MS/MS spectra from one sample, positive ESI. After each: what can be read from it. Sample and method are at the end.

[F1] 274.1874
60.0561	21
70.0654	73	C4H8N+
71.0688	3
72.0811	9	C4H10N+
84.0445	4	C4H6NO+
84.0809	24	C5H10N+
86.0965	3	C5H12N+
97.0285	4	C5H5O2+
98.0601	2
112.0870	8	C5H10N3+
115.0868	3	C5H11N2O+
116.0708	3	C5H10NO2+
118.0864	9	C5H12NO2+
123.0793	3
129.1025	12	C6H13N2O+
130.0502	6	C5H8NO3+
130.0867	2
140.0822	4	C6H10N3O+
142.0977	2
142.9483	2
147.0767	3
147.1130	2
157.1084	5	C6H13N4O+
158.0924	5	C6H12N3O2+
175.1192	41	C6H15N4O2+ (loss of C5H9NO)
176.1226	3
180.9043	3
198.1130	2
211.1556	3
214.1553	5	C10H20N3O2+ (loss of CH4N2O)
215.1391	10	C10H19N2O3+ (loss of CH5N3)
238.0708	3
240.1342	2
257.1608	18	C11H21N4O3+ (loss of NH3)
258.1653	2
274.1874	100	C11H24N5O3+ (precursor)
-> C11H24N5O3+; most likely C11H23N5O3 as [M+H]+. No structure assigned. Class: Carboxylic acids and derivatives. Observed at 0.3 min.
Candidates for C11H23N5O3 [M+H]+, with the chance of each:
Arg-Val, CC(C)C(NC(=O)C(N)CCCNC(=N)N)C(=O)O (7%)
Valylarginine, CC(C)C(N)C(=O)NC(CCCNC(=N)N)C(=O)O (4%)
none of these (89%)

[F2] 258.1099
60.0812	3
70.0654	5	C4H8N+
72.0810	3
84.0445	8	C4H6NO+
84.0809	33	C5H10N+
86.0965	14	C5H12N+
104.1070	100	C5H14NO+
105.1104	6
118.0864	6	C5H12NO2+
125.0001	8	C2H6O4P+
129.1025	21
130.0502	3
130.0866	4
147.1130	3
184.0737	6	C5H15NO4P+ (loss of C3H6O2)
199.1081	4
214.1301	2
241.1181	2
258.1101	15	C8H21NO6P+ (precursor)
-> Composition C8H21NO6P+; not identified further. Observed at 0.3 min.

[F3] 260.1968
84.0809	100	C5H10N+
85.0842	5
86.0965	18	C5H12N+
101.1074	4	C5H13N2+
129.1024	23	C6H13N2O+
130.0865	4	C6H12NO2+
147.0766	3	C5H11N2O3+
147.1130	13	C6H15N2O2+
157.1336	4
185.1287	3
243.1703	12	C12H23N2O3+ (loss of NH3)
260.1968	24	C12H26N3O3+ (precursor)
-> Neutral formula C12H25N3O3 ([M+H]+); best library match H-Lys-Leu-OH, SMILES CC(C)CC(NC(=O)C(N)CCCCN)C(=O)O. Ambiguous: Lysyl-Isoleucine (CCC(C)C(NC(=O)C(N)CCCCN)C(=O)O) fits too. (Organic acids and derivatives > Carboxylic acids and derivatives). Observed at 0.3 min.

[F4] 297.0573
57.0339	3
70.0654	2
74.0062	4
84.0809	4
86.0965	2
88.0394	4	C3H6NO2+
120.0116	6	C3H6NO2S+
120.0810	3
120.9956	9	C3H5O3S+
122.0272	12	C3H8NO2S+
126.0552	2
129.1025	3
130.0324	4	C5H8NOS+
136.0760	4	C8H10NO+
144.0658	3
151.9836	6	C3H6NO2S2+
153.9992	7	C3H8NO2S2+
176.0378	100	C6H10NO3S+
177.0415	6
177.9993	3
178.0338	3
178.0534	14	C6H12NO3S+
241.0311	7	C6H13N2O4S2+ (loss of C3H4O)
251.0517	4
297.0573	5	C9H17N2O5S2+ (precursor)
-> C9H17N2O5S2+; most likely C9H16N2O5S2 as [M+H]+. No structure assigned. Observed at 0.3 min.
Candidates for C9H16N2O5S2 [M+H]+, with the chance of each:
CC(=O)COC(=O)C(N)CSSCC(N)C(=O)O (14%)
CC(=O)CNC(CSSCC(N)C(=O)O)C(=O)O (8%)
COC(=O)C(CSSCC(N)C(=O)O)NC(C)=O (3%)
none of these (75%)

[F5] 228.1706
70.0654	17	C4H8N+
72.0810	12	C4H10N+
82.0652	2
84.0808	20	C5H10N+
85.0397	2
86.0965	14	C5H12N+
99.0917	5	C5H11N2+
110.0714	12	C5H8N3+
112.0758	5	C6H10NO+
127.0868	26	C6H11N2O+
129.1024	9	C6H13N2O+ (loss of C5H9NO)
138.1280	3
143.1180	3
169.0973	5	C8H13N2O2+ (loss of C3H9N)
183.1495	20	C10H19N2O+ (loss of CH3NO)
184.1083	2
184.1529	2
193.0976	3
211.1090	3
211.1443	100	C11H19N2O2+ (loss of NH3)
212.1479	11
228.1706	60	C11H22N3O2+ (precursor)
-> C11H22N3O2+; most likely C11H21N3O2 as [M+H]+. No structure assigned. Observed at 0.4 min.
Candidates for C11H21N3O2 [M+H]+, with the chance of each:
3-(4-aminobutyl)-6-propan-2-ylpiperazine-2,5-dione, CC(C)C1NC(=O)C(CCCCN)NC1=O (in silico) (18%)
none of these (82%)

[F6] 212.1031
70.0654	6	C4H8N+
84.0809	3
86.0965	4	C5H12N+
113.9638	4
125.0711	34	C6H9N2O+ (loss of C3H5NO2)
127.0868	5	C6H11N2O+ (loss of C3H3NO2)
153.0659	9	C7H9N2O2+ (loss of C2H5NO)
166.0976	19	C8H12N3O+ (loss of CH2O2)
195.0768	100	C9H11N2O3+ (loss of NH3)
196.0803	11
197.0923	5
212.1031	36	C9H14N3O3+ (precursor)
-> C9H14N3O3+; most likely C9H13N3O3 as [M+H]+. No structure assigned. Class: Carboxylic acids and derivatives. Observed at 0.4 min.
Candidates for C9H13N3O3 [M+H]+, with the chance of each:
NC(=O)CC1NC(=O)C2CCCN2C1=O (in silico) (21%)
none of these (79%)

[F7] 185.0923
56.0499	3
60.0448	27	C2H6NO+
69.0702	10	C5H9+
70.0654	100	C4H8N+
71.0687	4
72.0810	27	C4H10N+
84.0445	9	C4H6NO+
84.0809	32	C5H10N+
86.0602	3
86.0965	82	C5H12N+ (loss of C3HNO3)
98.0600	8	C5H8NO+ (loss of C3H5NO2)
110.0714	7
112.0758	11	C6H10NO+ (loss of C2H3NO2)
112.0869	3
114.0551	5	C5H8NO2+ (loss of C3H5NO)
114.0915	8	C6H12NO+ (loss of C2HNO2)
114.9564	3
116.0709	5	C5H10NO2+ (loss of C3H3NO)
117.9798	3
125.0711	11	C6H9N2O+ (loss of C2H4O2)
126.0553	7	C6H8NO2+ (loss of C2H5NO)
128.9509	3
129.1024	22	C6H13N2O+ (loss of C2O2)
130.0865	13	C6H12NO2+ (loss of C2HNO)
137.0713	9	C7H9N2O+ (loss of CH4O2)
139.0870	15	C7H11N2O+ (loss of CH2O2)
140.0709	46	C7H10NO2+ (loss of CH3NO)
147.1130	13
157.0971	27	C7H13N2O2+ (loss of CO)
159.1127	11
163.9401	3
167.0815	10	C8H11N2O2+ (loss of H2O)
169.0609	3
169.0972	5
175.1192	3
185.0923	84	C8H13N2O3+ (precursor)
-> Composition C8H13N2O3+; not identified further. Possibly formed in the source. Observed at 0.4 min.

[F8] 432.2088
70.0654	25	C4H8N+
72.0810	47	C4H10N+
74.0603	7	C3H8NO+
84.0445	13	C4H6NO+
84.0809	27	C5H10N+
86.0965	100	C5H12N+
87.0553	17	C3H7N2O+
101.0710	7	C4H9N2O+
102.0550	9	C4H8NO2+
110.0714	13	C5H8N3+
127.0504	5	C5H7N2O2+
129.1024	61	C6H13N2O+
130.0502	11	C5H8NO3+
143.1181	7	C7H15N2O+
148.0606	24	C5H10NO4+
155.0452	6	C6H7N2O3+
156.0768	9	C6H10N3O2+
171.1129	10	C8H15N2O2+
171.1492	15	C9H19N2O+
172.0717	9	C6H10N3O3+
183.1131	6	C9H15N2O2+
186.0877	13	C7H12N3O3+
186.1240	6	C8H16N3O2+
187.0717	12	C7H11N2O4+
199.1446	7	C10H19N2O2+
200.1398	11	C9H18N3O2+
203.0669	6	C7H11N2O5+
204.0980	8	C7H14N3O4+
235.0925	16	C8H15N2O6+
245.0768	13	C9H13N2O6+
262.1035	15	C9H16N3O6+
263.0874	6	C9H15N2O7+
284.0874	5	C11H14N3O6+
285.1555	5
286.1396	5	C12H20N3O5+
319.1249	6	C11H19N4O7+
-> C17H30N5O8+; most likely C17H29N5O8 as [M+H]+. No structure assigned. Class: Polypeptides. Observed at 0.4 min.
Candidates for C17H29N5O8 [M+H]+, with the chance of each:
CCC(C)C(N)C(=O)NCC(=O)NC(CC(N)=O)C(=O)NC(CCC(=O)O)C(=O)O (in silico) (10%)
none of these (90%)

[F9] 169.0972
70.0654	56	C4H8N+ (loss of C4H5NO2)
71.0687	3
72.0446	3	C3H6NO+ (loss of C5H7NO)
86.0965	1
96.0808	2
98.0601	16	C5H8NO+ (loss of C3H5NO)
113.1074	1
120.0810	19
121.0843	10
122.0876	16
124.0759	1
141.1025	7	C7H13N2O+ (loss of CO)
152.0708	2
169.0972	100	C8H13N2O2+ (precursor)
-> C8H13N2O2+; most likely C8H12N2O2 as [M+H]+. No structure assigned. Observed at 0.5 min.
Candidates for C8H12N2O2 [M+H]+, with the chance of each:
Cyclo(-Ala-Pro), CC1N=C(O)C2CCCN2C1=O (48%)
none of these (52%)

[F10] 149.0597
56.0500	10
61.0111	3
79.0544	40	C6H7+ (loss of C3H2O2)
84.0445	13
91.0542	2
93.0699	7	C7H9+ (loss of C2O2)
102.0551	6
103.0543	100	C8H7+ (loss of CH2O2)
104.0529	10
104.0576	9
107.0492	50	C7H7O+ (loss of C2H2O)
108.0525	4
121.0650	5	C8H9O+ (loss of CO)
128.0195	2
130.0502	3
131.0494	10	C9H7O+ (loss of H2O)
133.0321	7
149.0599	3	C9H9O2+ (precursor)
-> C9H9O2+; most likely C9H8O2 as [M+H]+. No structure assigned. Observed at 0.5 min.

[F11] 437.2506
70.0654	66	C4H8N+
71.0688	3
72.0811	13	C4H10N+
74.0603	3
84.0445	5	C4H6NO+
84.0809	14	C5H10N+
86.0965	32	C5H12N+
87.0999	2
102.0549	3
110.0714	46	C5H8N3+
112.0869	3
116.0707	6	C5H10NO2+
120.0810	3
129.1025	13	C6H13N2O+
136.0761	4
138.0667	4
155.1181	4
156.0768	95	C6H10N3O2+
157.0800	5
157.1336	17	C8H17N2O+
166.0612	7	C7H8N3O2+
185.1289	4	C9H17N2O2+
191.1296	3
207.1241	6	C10H15N4O+
235.1190	100	C11H15N4O2+
236.1228	10
253.1295	100	C11H17N4O3+
254.1332	14
274.1875	3
437.2512	10	C20H33N6O5+ (precursor)
-> C20H33N6O5+; most likely C20H32N6O5 as [M+H]+. No structure assigned. Observed at 0.5 min.
Candidates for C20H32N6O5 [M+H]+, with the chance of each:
CCC(C)C(NC(=O)C(C)N)C(=O)N1CCCC1C(=O)NC(Cc1cnc[nH]1)C(=O)O (in silico) (8%)
CC(C)CC(NC(=O)C(C)N)C(=O)N1CCCC1C(=O)NC(Cc1cnc[nH]1)C(=O)O (in silico) (7%)
none of these (85%)

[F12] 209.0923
69.0702	3
70.0655	100	C4H8N+
71.0688	4
72.0811	12	C4H10N+
84.0445	24	C4H6NO+
84.0809	15	C5H10N+
86.0965	18
87.0442	4
110.0715	3
115.0867	2
120.0810	7	C8H10N+ (loss of C2H3NO3)
124.0760	2
125.0712	3
129.1024	15
143.1182	2
175.1193	3
181.0974	42	C9H13N2O2+ (loss of CO)
182.1008	4
187.9171	3
209.0925	26	C10H13N2O3+ (precursor)
-> Composition C10H13N2O3+; not identified further. Observed at 0.6 min.
Candidates, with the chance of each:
1,7-diazatricyclo[7.3.0.03,7]dodecane-2,6,8-trione, O=C1C2CCC(=O)N2C(=O)C2CCCN12 as [M+H]+ (25%)
Cyclo(Pro-Glu), O=C(O)CCC1NC(=O)C2CCCN2C1=O as [M+H-H2O]+ (6%)
PyroGlu-Pro, O=C1CCC(C(=O)N2CCCC2C(=O)O)N1 as [M+H-H2O]+ (3%)
none of these (66%)

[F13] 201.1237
60.0448	37	C2H6NO+
70.0290	7	C3H4NO+
70.0654	5	C4H8N+
72.0447	2
72.0810	3	C4H10N+
84.0809	5	C5H10N+
86.0965	100	C5H12N+
87.0554	13	C3H7N2O+
87.0999	6
112.1122	4
114.0916	9	C6H12NO+ (loss of C3H5NO2)
126.0916	4	C7H12NO+ (loss of C2H5NO2)
128.1072	17	C7H14NO+ (loss of C2H3NO2)
129.1025	5
129.1389	4
131.9745	3
138.0916	3
141.1026	5
153.1024	21
155.1180	7	C8H15N2O+ (loss of CH2O2)
156.1020	9
173.1287	47	C8H17N2O2+ (loss of CO)
174.1319	4
175.1191	3
183.1132	14	C9H15N2O2+ (loss of H2O)
201.1238	46	C9H17N2O3+ (precursor)
-> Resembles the [M+H]+ spectrum of Ser-Ile (CCC(C)C(NC(=O)C(N)CO)C(=O)O, m/z 219.1339); the precursor differs by -H2O. That gives C9H17N2O3+. The link is tentative. Observed at 0.6 min.

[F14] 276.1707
70.0654	6	C4H8N+
72.0810	3
84.0808	27	C5H10N+
86.0965	8	C5H12N+
91.0542	12	C7H7+
112.0758	6	C6H10NO+
120.0810	21	C8H10N+
129.1024	15	C6H13N2O+
130.0654	6	C9H8N+
175.0867	20	C10H11N2O+
176.0901	2
186.1280	5	C13H16N+ (loss of C2H6N2O2)
203.0819	7	C11H11N2O2+ (loss of C4H11N)
214.1227	2
231.1492	20	C14H19N2O+ (loss of CH3NO)
232.1527	3
259.1440	100	C15H19N2O2+ (loss of NH3)
260.1475	17
276.1706	68	C15H22N3O2+ (precursor)
-> Composition C15H22N3O2+; not identified further. Class: Carboxylic acids and derivatives. Observed at 0.6 min.
Candidates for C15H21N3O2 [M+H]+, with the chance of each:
3-(4-aminobutyl)-6-benzylpiperazine-2,5-dione, NCCCCC1NC(=O)C(Cc2ccccc2)NC1=O (41%)
none of these (59%)

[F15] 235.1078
70.0654	17	C4H8N+
72.0446	3
72.0811	10	C4H10N+
84.0444	2
84.0809	10	C5H10N+
86.0965	11
107.0493	80	C7H7O+
108.0526	7
110.0714	3
112.0871	3
119.0494	3
129.0661	35	C5H9N2O2+
129.1025	5
136.0760	100	C8H10NO+ (loss of C4H5NO2)
137.0794	9
146.0274	4
147.0442	4
162.0914	8	C10H12NO+ (loss of C2H3NO2)
164.0706	2
190.0867	4
193.9306	6
207.1131	17	C11H15N2O2+ (loss of CO)
211.9409	4
235.1078	23	C12H15N2O3+ (precursor)
-> Composition C12H15N2O3+; not identified further. Class: Carboxylic acids and derivatives. Observed at 0.6 min.

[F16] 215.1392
56.0500	9	C3H6N+
58.0656	12	C3H8N+
70.0654	6	C4H8N+
72.0811	7	C4H10N+
74.0603	6	C3H8NO+
81.0336	23	C5H5O+
84.0445	3
84.0809	5	C5H10N+
85.0397	2
86.0965	35	C5H12N+
87.1000	2
101.0710	4
113.0710	7	C5H9N2O+
113.1074	3
114.0915	5	C6H12NO+
116.0708	9	C5H10NO2+ (loss of C5H9NO)
125.0711	3
126.1280	7	C8H16N+ (loss of C2H3NO3)
127.0868	3
129.1024	3
141.1026	51	C7H13N2O+ (loss of C3H6O2)
141.1389	20	C8H17N2+ (loss of C2H2O3)
142.1058	4
142.1421	2
143.1180	3
152.1072	3
153.1024	4	C8H13N2O+ (loss of C2H6O2)
169.0609	10
169.1337	100	C9H17N2O+ (loss of CH2O2)
170.1370	10
171.1127	3
187.1444	8	C9H19N2O2+ (loss of CO)
197.0930	2
197.1289	41	C10H17N2O2+ (loss of H2O)
198.1325	4
215.1391	31	C10H19N2O3+ (precursor)
-> C10H19N2O3+; most likely C10H18N2O3 as [M+H]+. No structure assigned. Observed at 0.7 min.
Candidates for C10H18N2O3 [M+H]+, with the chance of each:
CC(C)CC1NC(=O)C(C(C)O)NC1=O (23%)
3-butan-2-yl-6-(1-hydroxyethyl)piperazine-2,5-dione, CCC(C)C1NC(=O)C(C(C)O)NC1=O (in silico) (10%)
CC(C)CC1NC(C(C)C(=O)O)NC1=O (3%)
none of these (64%)

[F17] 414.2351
56.0500	3
69.0702	3
70.0654	100	C4H8N+
71.0688	6
72.0811	21	C4H10N+
84.0445	6	C4H6NO+
84.0809	29	C5H10N+
86.0965	42	C5H12N+
101.0711	3
102.0550	3
110.0714	9	C5H8N3+
116.0707	3
127.0869	11	C6H11N2O+
129.1025	43	C6H13N2O+
130.0501	3
130.0866	3
136.0760	3
141.1026	21	C7H13N2O+
142.1058	3
143.1182	5	C7H15N2O+
147.0767	4
155.0816	14	C7H11N2O2+
169.0974	18	C8H13N2O2+
169.1336	3
173.0923	3
183.1496	14	C10H19N2O+
187.1081	12	C8H15N2O3+
199.1811	4	C11H23N2O+
211.1440	8	C11H19N2O2+
215.1390	5	C10H19N2O3+
226.1188	4	C10H16N3O3+
244.1292	9	C10H18N3O4+
254.1497	3
258.1449	15	C11H20N3O4+
315.1659	3
414.2360	5	C18H32N5O6+ (precursor)
-> C18H32N5O6+; most likely C18H31N5O6 as [M+H]+. No structure assigned. Observed at 0.7 min.

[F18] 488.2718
70.0654	100	C4H8N+
71.0687	5
72.0811	4	C4H10N+
74.0604	2
84.0445	3
84.0809	5	C5H10N+
86.0965	19	C5H12N+
110.0714	3
112.0871	2
116.0709	2
129.1024	9	C6H13N2O+
139.0868	2
141.1025	3
157.0972	23	C7H13N2O2+
157.1336	7	C8H17N2O+
167.0816	2
171.0765	5	C7H11N2O3+
185.0924	31	C8H13N2O3+
185.1289	3
186.0958	3
189.0872	6	C7H13N2O4+
203.1032	3
207.0978	9	C7H15N2O5+
225.1710	2
268.1292	18	C12H18N3O4+
269.1327	3
286.1397	8	C12H20N3O5+
304.1503	58	C12H22N3O6+
305.1539	8
-> C21H38N5O8+; most likely C21H37N5O8 as [M+H]+. No structure assigned. Class: Polypeptides. Observed at 0.7 min.
Candidates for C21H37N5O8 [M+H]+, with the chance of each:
CC(C)CC(N)C(=O)NC(C)C(=O)N1CCCC1C(=O)NC(CO)C(=O)NC(C(=O)O)C(C)O (7%)
CC(C)CC(NC(=O)C(C)N)C(=O)N1CCCC1C(=O)NC(CO)C(=O)NC(C(=O)O)C(C)O (in silico) (3%)
none of these (90%)

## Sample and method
Species: Bacteroides salanitronis
MS platform: Q Exactive
Preparation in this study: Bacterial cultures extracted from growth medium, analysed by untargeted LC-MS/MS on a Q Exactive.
Strain: G000190575 | Phocaeicola salanitronis DSM 18170
Material: bacterial culture
Time: 72 h
Treatment: no bile acids (control)
Project: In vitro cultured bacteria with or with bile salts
Tags: Bile acids, Mono-culture
MassIVE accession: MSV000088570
